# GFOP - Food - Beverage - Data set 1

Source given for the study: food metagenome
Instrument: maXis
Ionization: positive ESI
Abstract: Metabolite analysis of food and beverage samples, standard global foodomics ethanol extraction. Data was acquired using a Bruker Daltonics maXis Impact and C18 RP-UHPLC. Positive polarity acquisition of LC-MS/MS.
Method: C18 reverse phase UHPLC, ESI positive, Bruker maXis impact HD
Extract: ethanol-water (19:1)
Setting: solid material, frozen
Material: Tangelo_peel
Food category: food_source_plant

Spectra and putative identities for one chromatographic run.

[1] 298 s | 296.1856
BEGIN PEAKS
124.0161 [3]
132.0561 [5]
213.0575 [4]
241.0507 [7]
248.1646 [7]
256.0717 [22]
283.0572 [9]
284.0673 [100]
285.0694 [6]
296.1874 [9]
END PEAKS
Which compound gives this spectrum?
Unknown.

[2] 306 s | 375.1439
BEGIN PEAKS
145.0297 [4]
150.0306 [19] [C8H6O3+•]
151.0701 [4]
163.0732 [8]
164.0796 [3]
168.0421 [5]
178.0258 [11] [C9H6O4+•]
191.0689 [23] [C11H11O3+]
196.0357 [45] [C9H8O5+•]
211.0594 [100] [C10H11O5+]
212.0638 [12]
375.1432 [8] [precursor]
END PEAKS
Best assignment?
C20H23O7+; most likely C20H22O7 as [M+H]+. No structure assigned. Confidence 1.00.

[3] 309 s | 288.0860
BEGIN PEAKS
216.0645 [4]
230.0445 [7] [C12H8NO4+]
245.0676 [13] [C13H11NO4+•]
273.0628 [97] [C14H11NO5+•]
274.0661 [15]
288.0861 [100] [precursor]
END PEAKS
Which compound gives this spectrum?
C15H14NO5+; most likely C15H13NO5 as [M+H]+. No structure assigned. Confidence 1.00.

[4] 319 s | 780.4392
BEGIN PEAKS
200.1036 [14]
256.1439 [36] [C15H18N3O+]
271.1402 [14]
284.1381 [91] [C16H18N3O2+]
285.1413 [18]
301.1671 [14] [C18H23NO3+•]
397.2236 [100]
398.2260 [25]
468.2627 [17]
510.3061 [28]
525.2793 [19]
581.3467 [14]
596.3165 [24] [C30H42N7O6+]
667.3578 [38] [C38H47N6O5+]
668.3591 [15]
709.4011 [26] [C36H53N8O7+]
752.4413 [17] [C38H58N9O7+]
780.4424 [70] [precursor]
END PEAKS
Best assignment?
C39H58N9O8+; most likely C39H57N9O8 as [M+H]+. No structure assigned. Likely class: Carboxylic acids and derivatives. Confidence 0.95.

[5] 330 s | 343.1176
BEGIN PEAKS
181.0126 [4] [C8H5O5+]
285.0755 [9] [C16H13O5+]
313.0705 [100] [C17H13O6+]
314.0739 [18]
328.0936 [9]
343.1176 [33] [precursor]
END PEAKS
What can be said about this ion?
[M+H]+ of 6-Demethoxytangeretin (C19H18O6); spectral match. COc1ccc(-c2cc(=O)c3c(OC)cc(OC)c(OC)c3o2)cc1. (Phenylpropanoids and polyketides > Flavonoids)

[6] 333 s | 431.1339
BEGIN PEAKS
355.0835 [5]
383.0741 [12] [C20H15O8+]
386.0638 [6]
401.0860 [100] [C20H17O9+]
402.0902 [20]
403.0915 [5]
416.1114 [12]
417.1122 [5]
431.1347 [37] [precursor]
END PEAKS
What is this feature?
C22H23O9+; most likely C22H22O9 as [M+H]+. No structure assigned. Confidence 0.99.
Structure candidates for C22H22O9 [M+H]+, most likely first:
COc1ccc2c(c1OC)COc1c-2oc2c(OC)c(OC)c(OC)c(OC)c2c1=O 25%
COc1cc2c(cc1OC)-c1oc3c(OC)c(OC)c(OC)c(OC)c3c(=O)c1OC2 7%
not listed 68%

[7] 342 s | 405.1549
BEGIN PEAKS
183.0288 [15] [C8H7O5+]
191.0651 [6]
208.0390 [4]
211.0225 [28] [C9H7O6+]
212.0273 [4]
226.0466 [45] [C10H10O6+•]
241.0699 [100] [C11H13O6+]
242.0733 [17]
327.0867 [6] [C18H15O6+]
341.1014 [4] [C19H17O6+]
345.0959 [8] [C18H17O7+]
355.0825 [9]
369.0994 [4]
373.0917 [45]
374.0957 [8]
387.1016 [6]
388.1161 [9]
403.1382 [22]
END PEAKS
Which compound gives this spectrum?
C21H25O8+; most likely C21H24O8 as [M+H]+. No structure assigned. Confidence 0.97.
Structure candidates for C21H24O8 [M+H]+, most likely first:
Citromitin, COc1ccc(C2CC(=O)c3c(OC)c(OC)c(OC)c(OC)c3O2)cc1OC 23%
COc1c(C)cc(C2CC(=O)c3c(OC)c(OC)c(OC)c(OC)c3O2)cc1O 5%
COc1ccc(C=CC(=O)c2c(O)c(OC)c(OC)c(OC)c2OC)cc1OC 5%
not listed 67%

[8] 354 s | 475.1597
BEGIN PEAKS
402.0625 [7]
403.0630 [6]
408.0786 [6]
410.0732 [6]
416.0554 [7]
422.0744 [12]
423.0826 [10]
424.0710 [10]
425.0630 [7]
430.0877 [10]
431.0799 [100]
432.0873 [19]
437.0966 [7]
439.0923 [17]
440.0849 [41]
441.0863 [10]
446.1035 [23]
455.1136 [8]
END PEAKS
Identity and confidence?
Not annotated.

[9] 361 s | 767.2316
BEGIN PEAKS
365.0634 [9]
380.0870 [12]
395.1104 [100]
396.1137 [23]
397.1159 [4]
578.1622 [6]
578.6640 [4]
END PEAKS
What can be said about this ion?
Ion formula C40H40NaO14+; adduct and structure open. Confidence 1.00.

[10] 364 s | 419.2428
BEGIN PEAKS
121.1011 [14] [C9H13+]
133.1004 [8] [C10H13+]
147.1163 [14] [C11H15+]
159.1163 [8] [C12H15+]
173.1317 [15] [C13H17+]
175.1474 [12] [C13H19+]
193.1221 [8] [C12H17O2+]
219.1374 [11] [C14H19O2+]
281.2252 [21] [C21H29+]
309.2205 [34] [C22H29O+]
327.2314 [100] [C22H31O2+]
328.2339 [25]
337.2156 [13] [C23H29O2+]
355.2261 [72] [C23H31O3+]
356.2292 [19]
373.2367 [25] [C23H33O4+]
389.0862 [23]
401.2344 [10]
END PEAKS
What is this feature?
Ion formula C24H35O6+; adduct and structure open. Confidence 0.99.

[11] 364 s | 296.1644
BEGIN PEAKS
103.0546 [26] [C8H7+]
105.0697 [10] [C8H9+]
120.0550 [6]
131.0492 [61] [C9H7O+]
135.0801 [100] [C9H11O+]
136.0831 [13]
166.1171 [4]
END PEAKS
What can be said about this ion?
Ion formula C19H22NO2+; adduct and structure open. Confidence 1.00.

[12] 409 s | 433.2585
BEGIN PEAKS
121.1008 [11] [C9H13+]
135.1167 [11] [C10H15+]
147.1168 [18] [C11H15+]
159.1163 [13] [C12H15+]
161.1323 [15] [C12H17+]
173.1316 [18] [C13H17+]
193.1229 [14]
219.1376 [10] [C14H19O2+]
281.2267 [38] [C21H29+]
309.2204 [36] [C22H29O+]
327.2319 [100] [C22H31O2+]
328.2352 [21]
337.2154 [17] [C23H29O2+]
341.2469 [32] [C23H33O2+]
355.2269 [31] [C23H31O3+]
369.2431 [14] [C24H33O3+]
387.2531 [26] [C24H35O4+]
415.2477 [12] [C25H35O5+]
END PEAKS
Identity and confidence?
Ion formula C25H37O6+; adduct and structure open. Confidence 0.99.

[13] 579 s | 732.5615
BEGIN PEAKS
245.2261 [4] [C18H29+]
262.2523 [27] [C18H32N+]
263.2343 [6]
263.2558 [6]
272.2585 [15] [C16H34NO2+]
280.2637 [39] [C18H34NO+]
281.2645 [8]
298.2744 [22] [C18H36NO2+]
299.2772 [5]
316.2856 [5]
516.4775 [3]
534.4895 [22]
535.4900 [6]
552.4987 [100] [C34H66NO4+]
553.5007 [43]
554.5063 [7]
570.5085 [39] [C34H68NO5+]
571.5121 [14]
END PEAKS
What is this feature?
C40H78NO10+; most likely C40H77NO10 as [M+H]+. No structure assigned. Likely class: Sphingolipids. Confidence 0.99.

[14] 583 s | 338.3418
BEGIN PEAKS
83.0861 [82] [C6H11+]
93.0703 [42] [C7H9+]
95.0856 [59] [C7H11+]
97.0652 [42] [C6H9O+]
97.1009 [82] [C7H13+]
100.0755 [69] [C5H10NO+]
107.0851 [60] [C8H11+]
109.1007 [46] [C8H13+]
111.0802 [47] [C7H11O+]
111.1169 [39] [C8H15+]
114.0913 [72] [C6H12NO+]
121.1007 [82] [C9H13+]
125.0960 [38] [C8H13O+]
128.1062 [41] [C7H14NO+]
135.1163 [94] [C10H15+]
149.1322 [71] [C11H17+]
321.3151 [41] [C22H41O+]
338.3409 [100] [precursor]
END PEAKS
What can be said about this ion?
Ion formula C22H44NO+; adduct and structure open. Likely class: Fatty Acyls. Confidence 1.00.

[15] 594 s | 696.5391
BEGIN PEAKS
233.2256 [5] [C17H29+]
245.2243 [4]
250.2529 [8] [C17H32N+]
262.2521 [100] [C18H32N+]
263.2566 [18]
264.2615 [4]
272.2568 [7] [C16H34NO2+]
280.2639 [9] [C18H34NO+]
504.4795 [5]
516.4760 [14] [C34H62NO2+]
517.4789 [6]
518.4939 [7] [C34H64NO2+]
534.4927 [3]
696.5430 [7] [precursor]
END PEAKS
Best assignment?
C40H74NO8+; most likely C40H73NO8 as [M+H]+. No structure assigned. Likely class: Sphingolipids. Confidence 0.99.

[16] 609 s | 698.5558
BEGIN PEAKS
250.2527 [8] [C17H32N+]
262.2521 [100] [C18H32N+]
263.2566 [18]
280.2627 [18] [C18H34NO+]
500.4758 [5]
501.4858 [3]
518.4932 [13] [C34H64NO2+]
519.4968 [5]
680.5464 [5] [C40H74NO7+]
END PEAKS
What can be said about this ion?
C40H76NO8+; most likely C40H75NO8 as [M+H]+. No structure assigned. Confidence 0.99.

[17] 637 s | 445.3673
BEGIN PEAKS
95.0853 [17] [C7H11+]
97.1008 [12] [C7H13+]
107.0861 [22] [C8H11+]
111.0801 [12] [C7H11O+]
121.0999 [17] [C9H13+]
135.1164 [15] [C10H15+]
137.0589 [16] [C8H9O2+]
139.0744 [100] [C8H11O2+]
149.0219 [15]
149.1314 [14] [C11H17+]
151.0757 [20] [C9H11O2+]
163.1477 [11] [C12H19+]
165.0540 [24] [C9H9O3+]
165.0916 [14]
189.1285 [8]
307.2986 [13] [C21H39O+]
417.3708 [16] [C28H49O2+]
445.3681 [12] [precursor]
END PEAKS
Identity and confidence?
Ion formula C29H49O3+; adduct and structure open. Confidence 0.98.

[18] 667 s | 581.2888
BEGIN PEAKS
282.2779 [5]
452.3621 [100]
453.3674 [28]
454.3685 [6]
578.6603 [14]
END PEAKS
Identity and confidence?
Not annotated.

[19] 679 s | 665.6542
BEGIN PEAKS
100.1113 [18] [C6H14N+]
117.1398 [7]
136.0612 [7]
283.2678 [5]
311.2924 [40] [C20H39O2+]
364.3562 [14] [C24H46NO+]
365.3629 [6]
366.3726 [13] [C24H48NO+]
367.3779 [7]
381.3835 [74] [C24H49N2O+]
382.3846 [29]
383.3999 [99] [C24H51N2O+]
384.4020 [21]
607.3973 [6]
647.6459 [100] [C42H83N2O2+]
648.6472 [51]
649.6561 [12]
663.4636 [8]
END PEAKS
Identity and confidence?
C42H85N2O3+; most likely C42H84N2O3 as [M+H]+. No structure assigned. Likely class: Fatty Acyls. Confidence 0.99.
Structure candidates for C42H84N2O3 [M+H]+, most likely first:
CCCCCCCCCCCCCCCCCC(=O)NCCCCCCNC(=O)CCCCCCCCCCC(O)CCCCCC (in silico) 19%
not listed 81%
